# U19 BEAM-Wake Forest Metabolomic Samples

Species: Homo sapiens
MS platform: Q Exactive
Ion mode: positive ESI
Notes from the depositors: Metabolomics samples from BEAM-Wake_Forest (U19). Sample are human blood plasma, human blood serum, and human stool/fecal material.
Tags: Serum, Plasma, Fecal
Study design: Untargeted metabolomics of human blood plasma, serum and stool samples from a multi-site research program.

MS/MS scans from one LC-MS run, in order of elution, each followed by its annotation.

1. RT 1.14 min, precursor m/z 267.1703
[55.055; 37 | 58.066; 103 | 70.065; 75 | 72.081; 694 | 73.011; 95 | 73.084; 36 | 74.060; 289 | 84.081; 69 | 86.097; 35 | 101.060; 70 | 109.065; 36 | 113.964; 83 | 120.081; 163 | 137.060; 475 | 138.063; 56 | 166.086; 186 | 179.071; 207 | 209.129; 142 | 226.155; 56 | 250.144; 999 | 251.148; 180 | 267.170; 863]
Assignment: C14H23N2O3+; most likely C14H22N2O3 as [M+H]+. No structure assigned. Likely class: Phenols.
Annotated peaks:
58.066 = C3H8N+
70.065 = C4H8N+
72.081 = C4H10N+
74.060 = C3H8NO+
84.081 = C5H10N+
101.060 = C5H9O2+
120.081 = C8H10N+
137.060 = C8H9O2+
166.086 = C9H12NO2+
179.071 = C10H11O3+ loss of C4H12N2
209.129 = C11H17N2O2+ loss of C3H6O
250.144 = C14H20NO3+ loss of NH3
267.170 = precursor
Candidates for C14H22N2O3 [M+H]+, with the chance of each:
COc1cc(CCC(=O)NCCCCN)ccc1O (51%)
COc1ccc(CCC(=O)NCCCCN)cc1O (in silico) (4%)
something else (45%)

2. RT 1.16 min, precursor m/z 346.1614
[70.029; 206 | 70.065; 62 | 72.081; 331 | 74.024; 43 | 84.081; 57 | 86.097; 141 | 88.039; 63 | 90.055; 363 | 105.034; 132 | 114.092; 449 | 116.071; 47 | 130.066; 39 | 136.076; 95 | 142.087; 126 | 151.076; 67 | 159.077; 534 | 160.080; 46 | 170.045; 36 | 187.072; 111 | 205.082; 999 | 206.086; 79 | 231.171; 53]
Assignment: C14H24N3O7+; most likely C14H23N3O7 as [M+H]+. No structure assigned.
Annotated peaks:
70.029 = C3H4NO+
70.065 = C4H8N+
72.081 = C4H10N+
74.024 = C2H4NO2+
84.081 = C5H10N+
86.097 = C5H12N+
88.039 = C3H6NO2+
90.055 = C3H8NO2+
105.034 = C7H5O+
114.092 = C6H12NO+
116.071 = C5H10NO2+
136.076 = C8H10NO+
142.087 = C7H12NO2+
151.076 = C9H11O2+
159.077 = C6H11N2O3+
187.072 = C7H11N2O4+
205.082 = C7H13N2O5+
231.171 = C11H23N2O3+
Candidates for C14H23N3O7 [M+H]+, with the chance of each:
CC(=O)NC(C(=O)NC(CC(=O)O)C(=O)NC(C)C(=O)O)C(C)C (in silico) (9%)
CC(=O)NC(C(=O)NC(C)C(=O)NC(CC(=O)O)C(=O)O)C(C)C (6%)
something else (85%)

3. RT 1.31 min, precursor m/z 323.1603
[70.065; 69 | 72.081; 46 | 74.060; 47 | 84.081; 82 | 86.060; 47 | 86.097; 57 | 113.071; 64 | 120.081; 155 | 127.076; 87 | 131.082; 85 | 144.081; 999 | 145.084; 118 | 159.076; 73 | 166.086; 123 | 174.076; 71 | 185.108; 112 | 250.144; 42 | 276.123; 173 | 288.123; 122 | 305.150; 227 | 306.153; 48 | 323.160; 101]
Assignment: C16H23N2O5+; most likely C16H22N2O5 as [M+H]+. No structure assigned.
Annotated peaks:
70.065 = C4H8N+
72.081 = C4H10N+
74.060 = C3H8NO+
84.081 = C5H10N+
86.060 = C4H8NO+
86.097 = C5H12N+
113.071 = C5H9N2O+
120.081 = C8H10N+
127.076 = C7H11O2+
131.082 = C5H11N2O2+
144.081 = C10H10N+
159.076 = C6H11N2O3+
166.086 = C9H12NO2+
174.076 = C7H12NO4+
185.108 = C12H13N2+
250.144 = C14H20NO3+ loss of C2H3NO2
276.123 = C15H18NO4+ loss of CH5NO
288.123 = C16H18NO4+ loss of H2O + NH3
305.150 = C16H21N2O4+ loss of H2O
323.160 = precursor

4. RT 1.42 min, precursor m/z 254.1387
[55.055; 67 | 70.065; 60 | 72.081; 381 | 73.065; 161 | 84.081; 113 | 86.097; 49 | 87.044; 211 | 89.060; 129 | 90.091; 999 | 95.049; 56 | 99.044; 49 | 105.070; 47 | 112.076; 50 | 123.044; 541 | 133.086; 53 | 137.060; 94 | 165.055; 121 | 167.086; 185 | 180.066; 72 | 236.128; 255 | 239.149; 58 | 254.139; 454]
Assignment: The ion is C13H20NO4+. Likely class: Phenols.
Annotated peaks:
55.055 = C4H7+
70.065 = C4H8N+
72.081 = C4H10N+
73.065 = C4H9O+
84.081 = C5H10N+
86.097 = C5H12N+
87.044 = C4H7O2+
89.060 = C4H9O2+
90.091 = C4H12NO+
95.049 = C6H7O+
99.044 = C5H7O2+
105.070 = C8H9+
112.076 = C6H10NO+
123.044 = C7H7O2+
133.086 = C6H13O3+
137.060 = C8H9O2+
165.055 = C9H9O3+ loss of C4H11NO
180.066 = C9H10NO3+ loss of C4H10O
236.128 = C13H18NO3+ loss of H2O
254.139 = precursor

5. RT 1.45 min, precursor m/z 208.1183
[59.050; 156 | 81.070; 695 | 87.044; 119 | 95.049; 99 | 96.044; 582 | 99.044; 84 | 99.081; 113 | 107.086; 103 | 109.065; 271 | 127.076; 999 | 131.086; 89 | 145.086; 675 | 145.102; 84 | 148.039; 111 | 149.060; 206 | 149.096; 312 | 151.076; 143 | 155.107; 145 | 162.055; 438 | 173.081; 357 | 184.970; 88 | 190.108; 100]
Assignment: The ion is C8H18NO5+.
Annotated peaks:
59.050 = C3H7O+
81.070 = C6H9+
87.044 = C4H7O2+
95.049 = C6H7O+
99.044 = C5H7O2+
99.081 = C6H11O+
109.065 = C7H9O+ loss of CH9NO4
127.076 = C7H11O2+ loss of CH7NO3
145.086 = C7H13O3+ loss of CH5NO2
173.081 = C8H13O4+ loss of H2O + NH3
190.108 = C8H16NO4+ loss of H2O

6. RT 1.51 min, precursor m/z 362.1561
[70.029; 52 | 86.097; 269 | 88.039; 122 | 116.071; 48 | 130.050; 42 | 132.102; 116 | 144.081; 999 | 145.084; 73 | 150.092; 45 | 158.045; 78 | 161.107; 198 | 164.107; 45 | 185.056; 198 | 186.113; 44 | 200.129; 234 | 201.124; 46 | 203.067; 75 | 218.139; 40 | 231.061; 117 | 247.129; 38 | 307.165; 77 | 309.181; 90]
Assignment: C14H24N3O8+; most likely C14H23N3O8 as [M+H]+. No structure assigned.
Annotated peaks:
70.029 = C3H4NO+
86.097 = C5H12N+
88.039 = C3H6NO2+
116.071 = C5H10NO2+
130.050 = C5H8NO3+
132.102 = C6H14NO2+
144.081 = C10H10N+
150.092 = C9H12NO+
158.045 = C6H8NO4+
161.107 = C10H13N2+
164.107 = C10H14NO+
185.056 = C7H9N2O4+
186.113 = C9H16NO3+
200.129 = C10H18NO3+
201.124 = C9H17N2O3+
203.067 = C7H11N2O5+
231.061 = C8H11N2O6+
Candidates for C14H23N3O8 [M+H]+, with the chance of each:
Asp-Asp-Ile, CCC(C)C(NC(=O)C(CC(=O)O)NC(=O)C(N)CC(=O)O)C(=O)O (11%)
Asp-Asp-Leu, CC(C)CC(NC(=O)C(CC(=O)O)NC(=O)C(N)CC(=O)O)C(=O)O (10%)
something else (79%)

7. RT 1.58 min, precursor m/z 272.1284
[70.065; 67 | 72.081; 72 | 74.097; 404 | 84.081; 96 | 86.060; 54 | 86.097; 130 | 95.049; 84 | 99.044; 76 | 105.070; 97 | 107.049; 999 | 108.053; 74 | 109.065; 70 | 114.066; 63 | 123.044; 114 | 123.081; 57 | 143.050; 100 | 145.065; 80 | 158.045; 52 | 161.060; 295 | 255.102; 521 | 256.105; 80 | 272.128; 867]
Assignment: The ion is C16H18NO3+.
Annotated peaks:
70.065 = C4H8N+
72.081 = C4H10N+
74.097 = C4H12N+
84.081 = C5H10N+
86.060 = C4H8NO+
86.097 = C5H12N+
95.049 = C6H7O+
99.044 = C5H7O2+
105.070 = C8H9+
107.049 = C7H7O+
109.065 = C7H9O+
123.044 = C7H7O2+
123.081 = C8H11O+
143.050 = C10H7O+
145.065 = C10H9O+
161.060 = C10H9O2+
255.102 = C16H15O3+ loss of NH3
272.128 = precursor

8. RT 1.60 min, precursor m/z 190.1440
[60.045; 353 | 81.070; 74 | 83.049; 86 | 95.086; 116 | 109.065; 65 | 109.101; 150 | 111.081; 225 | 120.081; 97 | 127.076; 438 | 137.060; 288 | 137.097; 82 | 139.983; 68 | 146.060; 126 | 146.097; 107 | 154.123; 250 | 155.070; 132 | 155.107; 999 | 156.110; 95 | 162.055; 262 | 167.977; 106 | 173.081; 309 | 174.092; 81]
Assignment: The ion is C9H20NO3+.
Annotated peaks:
60.045 = C2H6NO+
81.070 = C6H9+
83.049 = C5H7O+
95.086 = C7H11+ loss of C2H9NO3
109.065 = C7H9O+ loss of C2H11NO2
109.101 = C8H13+ loss of CH7NO3
111.081 = C7H11O+ loss of C2H9NO2
120.081 = C8H10N+ loss of CH10O3
127.076 = C7H11O2+ loss of C2H9NO
137.097 = C9H13O+ loss of 2 H2O + NH3
154.123 = C9H16NO+ loss of 2 H2O
155.107 = C9H15O2+ loss of H2O + NH3

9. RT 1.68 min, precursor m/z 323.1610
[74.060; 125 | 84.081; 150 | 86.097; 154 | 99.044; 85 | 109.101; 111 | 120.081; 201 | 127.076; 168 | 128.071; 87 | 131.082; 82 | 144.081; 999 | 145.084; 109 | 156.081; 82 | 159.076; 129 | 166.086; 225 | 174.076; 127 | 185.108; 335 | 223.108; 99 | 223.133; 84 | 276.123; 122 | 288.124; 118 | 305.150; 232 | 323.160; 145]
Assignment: C16H23N2O5+; most likely C16H22N2O5 as [M+H]+. No structure assigned.
Annotated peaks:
74.060 = C3H8NO+
84.081 = C5H10N+
86.097 = C5H12N+
99.044 = C5H7O2+
109.101 = C8H13+
120.081 = C8H10N+
127.076 = C7H11O2+
128.071 = C6H10NO2+
131.082 = C5H11N2O2+
144.081 = C10H10N+
156.081 = C11H10N+
159.076 = C6H11N2O3+
166.086 = C9H12NO2+
174.076 = C7H12NO4+
185.108 = C12H13N2+
223.108 = C11H15N2O3+
223.133 = C13H19O3+
276.123 = C15H18NO4+ loss of CH5NO
288.124 = C16H18NO4+ loss of H2O + NH3
305.150 = C16H21N2O4+ loss of H2O
323.160 = precursor

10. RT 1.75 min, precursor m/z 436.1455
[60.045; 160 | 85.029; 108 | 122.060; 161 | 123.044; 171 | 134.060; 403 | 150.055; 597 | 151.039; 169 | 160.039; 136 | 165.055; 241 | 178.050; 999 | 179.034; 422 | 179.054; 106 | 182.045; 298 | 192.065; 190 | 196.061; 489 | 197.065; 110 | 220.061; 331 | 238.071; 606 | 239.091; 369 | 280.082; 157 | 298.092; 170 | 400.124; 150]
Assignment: The ion is C17H26NO12+.
Annotated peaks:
60.045 = C2H6NO+
85.029 = C4H5O2+
122.060 = C7H8NO+
123.044 = C7H7O2+
134.060 = C8H8NO+
150.055 = C8H8NO2+
151.039 = C8H7O3+
160.039 = C9H6NO2+
165.055 = C9H9O3+
178.050 = C9H8NO3+
179.034 = C9H7O4+
182.045 = C8H8NO4+
192.065 = C10H10NO3+
196.061 = C9H10NO4+
220.061 = C11H10NO4+
238.071 = C11H12NO5+
239.091 = C12H15O5+
298.092 = C13H16NO7+
400.124 = C17H22NO10+ loss of 2 H2O

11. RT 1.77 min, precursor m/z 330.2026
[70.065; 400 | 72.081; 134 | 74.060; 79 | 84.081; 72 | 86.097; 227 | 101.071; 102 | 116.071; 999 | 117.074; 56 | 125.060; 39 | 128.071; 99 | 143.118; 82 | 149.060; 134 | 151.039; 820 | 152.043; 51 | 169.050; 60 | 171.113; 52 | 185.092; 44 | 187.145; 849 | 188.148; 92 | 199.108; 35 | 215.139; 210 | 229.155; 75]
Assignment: C15H28N3O5+; most likely C15H27N3O5 as [M+H]+. No structure assigned. Likely class: Carboxylic acids and derivatives.
Annotated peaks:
70.065 = C4H8N+
72.081 = C4H10N+
74.060 = C3H8NO+
84.081 = C5H10N+
86.097 = C5H12N+
101.071 = C4H9N2O+
116.071 = C5H10NO2+
128.071 = C6H10NO2+
143.118 = C7H15N2O+
149.060 = C9H9O2+
151.039 = C8H7O3+
169.050 = C8H9O4+
171.113 = C8H15N2O2+
185.092 = C8H13N2O3+
187.145 = C9H19N2O2+
215.139 = C10H19N2O3+
229.155 = C11H21N2O3+

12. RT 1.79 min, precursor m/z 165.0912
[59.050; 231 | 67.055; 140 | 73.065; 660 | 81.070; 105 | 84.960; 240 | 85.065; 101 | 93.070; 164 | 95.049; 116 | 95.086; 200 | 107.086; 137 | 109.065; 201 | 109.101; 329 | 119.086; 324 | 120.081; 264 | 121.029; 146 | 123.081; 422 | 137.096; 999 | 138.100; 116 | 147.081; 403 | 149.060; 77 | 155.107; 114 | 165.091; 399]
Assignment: Precursor ion composition C10H13O2+; no structure assigned.
Annotated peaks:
59.050 = C3H7O+
67.055 = C5H7+ loss of C5H6O2
73.065 = C4H9O+ loss of C6H4O
81.070 = C6H9+ loss of C4H4O2
85.065 = C5H9O+ loss of C5H4O
93.070 = C7H9+ loss of C3H4O2
95.049 = C6H7O+ loss of C4H6O
95.086 = C7H11+ loss of C3H2O2
107.086 = C8H11+ loss of C2H2O2
109.065 = C7H9O+ loss of C3H4O
109.101 = C8H13+ loss of C2O2
119.086 = C9H11+ loss of CH2O2
121.029 = C7H5O2+ loss of C3H8
123.081 = C8H11O+ loss of C2H2O
137.096 = C9H13O+ loss of CO
147.081 = C10H11O+ loss of H2O
149.060 = C9H9O2+ loss of CH4
165.091 = precursor

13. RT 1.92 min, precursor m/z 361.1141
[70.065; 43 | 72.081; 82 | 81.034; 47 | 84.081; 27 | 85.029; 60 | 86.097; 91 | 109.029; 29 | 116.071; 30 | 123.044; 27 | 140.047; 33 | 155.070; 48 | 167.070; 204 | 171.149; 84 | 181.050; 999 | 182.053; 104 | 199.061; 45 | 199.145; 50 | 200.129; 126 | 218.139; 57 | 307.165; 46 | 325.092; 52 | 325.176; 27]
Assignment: C15H21O10+; most likely C15H20O10 as [M+H]+. No structure assigned.
Annotated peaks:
81.034 = C5H5O+
85.029 = C4H5O2+
155.070 = C8H11O3+
167.070 = C9H11O3+
181.050 = C9H9O4+
199.061 = C9H11O5+
325.092 = C15H17O8+ loss of 2 H2O
Candidates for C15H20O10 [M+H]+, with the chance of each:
COc1cc(C(=O)OCC2OC(O)C(O)C(O)C2O)cc(OC)c1O (32%)
COc1cc(C(=O)C2(O)OC(CO)C(O)C(O)C2O)cc(OC)c1O (5%)
COc1cc(C(=O)OCC(O)C(O)C(O)C(O)C=O)cc(OC)c1O (in silico) (3%)
something else (60%)

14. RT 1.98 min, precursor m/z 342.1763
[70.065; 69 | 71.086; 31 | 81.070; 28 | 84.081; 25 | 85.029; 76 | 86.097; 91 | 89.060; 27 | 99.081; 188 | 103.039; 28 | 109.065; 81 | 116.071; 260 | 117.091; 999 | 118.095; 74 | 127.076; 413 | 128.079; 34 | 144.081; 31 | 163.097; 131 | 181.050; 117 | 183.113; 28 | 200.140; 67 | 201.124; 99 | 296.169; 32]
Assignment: The ion is C13H28NO9+. Likely class: Fatty Acyls.
Annotated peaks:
85.029 = C4H5O2+
99.081 = C6H11O+
109.065 = C7H9O+
117.091 = C6H13O2+
127.076 = C7H11O2+
163.097 = C7H15O4+
181.050 = C9H9O4+

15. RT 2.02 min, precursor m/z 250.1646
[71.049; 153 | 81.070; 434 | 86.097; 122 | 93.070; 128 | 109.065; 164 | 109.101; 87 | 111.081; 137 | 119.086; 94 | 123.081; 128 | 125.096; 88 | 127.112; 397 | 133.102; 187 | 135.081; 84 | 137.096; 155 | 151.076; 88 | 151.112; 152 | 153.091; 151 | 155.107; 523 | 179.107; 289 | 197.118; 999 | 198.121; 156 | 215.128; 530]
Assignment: C11H24NO5+; most likely C11H20O5 as [M+NH4]+. No structure assigned.
Annotated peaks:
71.049 = C4H7O+
81.070 = C6H9+
93.070 = C7H9+
109.065 = C7H9O+
109.101 = C8H13+
111.081 = C7H11O+
119.086 = C9H11+
123.081 = C8H11O+
125.096 = C8H13O+
127.112 = C8H15O+
133.102 = C10H13+
135.081 = C9H11O+
137.096 = C9H13O+
151.076 = C9H11O2+ loss of C2H13NO3
151.112 = C10H15O+ loss of CH9NO4
153.091 = C9H13O2+ loss of C2H11NO3
155.107 = C9H15O2+ loss of C2H9NO3
179.107 = C11H15O2+ loss of H9NO3
197.118 = C11H17O3+ loss of 2 H2O + NH3
215.128 = C11H19O4+ loss of H2O + NH3

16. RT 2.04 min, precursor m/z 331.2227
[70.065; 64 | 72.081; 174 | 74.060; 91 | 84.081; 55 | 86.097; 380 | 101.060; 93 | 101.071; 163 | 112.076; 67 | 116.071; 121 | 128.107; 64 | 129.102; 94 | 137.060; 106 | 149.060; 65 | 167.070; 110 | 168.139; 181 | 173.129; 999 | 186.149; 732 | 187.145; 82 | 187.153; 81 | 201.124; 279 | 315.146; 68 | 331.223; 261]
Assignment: C16H31N2O5+; most likely C16H30N2O5 as [M+H]+. No structure assigned. Likely class: Carboxylic acids and derivatives.
Annotated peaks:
70.065 = C4H8N+
72.081 = C4H10N+
74.060 = C3H8NO+
84.081 = C5H10N+
86.097 = C5H12N+
101.060 = C5H9O2+
101.071 = C4H9N2O+
112.076 = C6H10NO+
116.071 = C5H10NO2+
128.107 = C7H14NO+
129.102 = C6H13N2O+
137.060 = C8H9O2+
149.060 = C9H9O2+
167.070 = C9H11O3+
168.139 = C10H18NO+
173.129 = C8H17N2O2+
186.149 = C10H20NO2+
187.145 = C9H19N2O2+
201.124 = C9H17N2O3+
331.223 = precursor

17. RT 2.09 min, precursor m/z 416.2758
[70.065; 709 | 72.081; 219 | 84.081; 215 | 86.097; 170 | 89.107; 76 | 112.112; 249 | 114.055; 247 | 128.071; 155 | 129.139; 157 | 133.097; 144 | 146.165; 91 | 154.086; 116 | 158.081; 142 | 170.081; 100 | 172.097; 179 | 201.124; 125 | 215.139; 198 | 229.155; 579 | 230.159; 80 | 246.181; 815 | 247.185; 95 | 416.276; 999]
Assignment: Best formula C20H37N3O6 as [M+H]+; not identified further.
Annotated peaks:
70.065 = C4H8N+
72.081 = C4H10N+
84.081 = C5H10N+
86.097 = C5H12N+
89.107 = C4H13N2+
112.112 = C7H14N+
114.055 = C5H8NO2+
128.071 = C6H10NO2+
129.139 = C7H17N2+
133.097 = C5H13N2O2+
146.165 = C7H20N3+
154.086 = C8H12NO2+
158.081 = C7H12NO3+
170.081 = C8H12NO3+
172.097 = C8H14NO3+
201.124 = C9H17N2O3+
215.139 = C10H19N2O3+
229.155 = C11H21N2O3+
246.181 = C11H24N3O3+
416.276 = precursor

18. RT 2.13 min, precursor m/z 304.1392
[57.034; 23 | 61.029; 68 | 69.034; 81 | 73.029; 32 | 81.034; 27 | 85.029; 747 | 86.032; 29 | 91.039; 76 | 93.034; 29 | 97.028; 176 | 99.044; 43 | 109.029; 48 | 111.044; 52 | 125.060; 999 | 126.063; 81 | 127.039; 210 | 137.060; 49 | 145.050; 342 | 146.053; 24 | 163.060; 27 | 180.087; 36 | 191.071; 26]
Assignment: C13H22NO7+; most likely C13H18O7 as [M+NH4]+. No structure assigned. Likely class: Organooxygen compounds.
Annotated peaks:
61.029 = C2H5O2+
69.034 = C4H5O+
85.029 = C4H5O2+
91.039 = C3H7O3+
97.028 = C5H5O2+
99.044 = C5H7O2+
109.029 = C6H5O2+
111.044 = C6H7O2+
125.060 = C7H9O2+
127.039 = C6H7O3+
137.060 = C8H9O2+
145.050 = C6H9O4+
Candidates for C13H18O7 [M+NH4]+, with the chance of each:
Guaiacol-beta-glucoside, COc1ccccc1OC1OC(CO)C(O)C(O)C1O (31%)
Methylarbutin, COc1ccc(OC2OC(CO)C(O)C(O)C2O)cc1 (14%)
2-methoxy-6-(2-methoxyphenoxy)oxane-3,4,5-triol, COc1ccccc1OC1OC(OC)C(O)C(O)C1O (3%)
something else (52%)

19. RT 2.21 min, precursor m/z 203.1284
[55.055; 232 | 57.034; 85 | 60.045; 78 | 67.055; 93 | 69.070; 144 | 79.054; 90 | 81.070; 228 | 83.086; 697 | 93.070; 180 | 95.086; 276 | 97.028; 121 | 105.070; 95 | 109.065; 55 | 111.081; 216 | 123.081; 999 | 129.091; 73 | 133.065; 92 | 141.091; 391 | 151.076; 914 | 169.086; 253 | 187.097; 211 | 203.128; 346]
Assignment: The ion is C10H19O4+.
Annotated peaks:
55.055 = C4H7+
57.034 = C3H5O+
67.055 = C5H7+
69.070 = C5H9+
79.054 = C6H7+
81.070 = C6H9+
83.086 = C6H11+
93.070 = C7H9+
95.086 = C7H11+
97.028 = C5H5O2+
105.070 = C8H9+ loss of C2H10O4
109.065 = C7H9O+ loss of C3H10O3
111.081 = C7H11O+ loss of C3H8O3
123.081 = C8H11O+ loss of C2H8O3
129.091 = C7H13O2+ loss of C3H6O2
133.065 = C9H9O+ loss of CH10O3
141.091 = C8H13O2+ loss of C2H6O2
151.076 = C9H11O2+ loss of CH8O2
169.086 = C9H13O3+ loss of CH6O
187.097 = C9H15O4+ loss of CH4
203.128 = precursor

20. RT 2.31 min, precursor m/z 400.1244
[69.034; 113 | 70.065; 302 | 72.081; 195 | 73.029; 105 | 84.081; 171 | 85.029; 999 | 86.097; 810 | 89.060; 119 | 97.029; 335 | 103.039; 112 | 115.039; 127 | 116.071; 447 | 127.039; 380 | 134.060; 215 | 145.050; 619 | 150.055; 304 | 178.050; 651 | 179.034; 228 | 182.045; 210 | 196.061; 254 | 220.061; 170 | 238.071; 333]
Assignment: Best ion formula, uncertain: C17H22NO10+.
Annotated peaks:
69.034 = C4H5O+
70.065 = C4H8N+
72.081 = C4H10N+
73.029 = C3H5O2+
84.081 = C5H10N+
85.029 = C4H5O2+
86.097 = C5H12N+
89.060 = C4H9O2+
97.029 = C5H5O2+
103.039 = C4H7O3+
115.039 = C5H7O3+
116.071 = C5H10NO2+
127.039 = C6H7O3+
134.060 = C8H8NO+
145.050 = C6H9O4+
150.055 = C8H8NO2+
178.050 = C9H8NO3+
179.034 = C9H7O4+
182.045 = C8H8NO4+
196.061 = C9H10NO4+
220.061 = C11H10NO4+
238.071 = C11H12NO5+
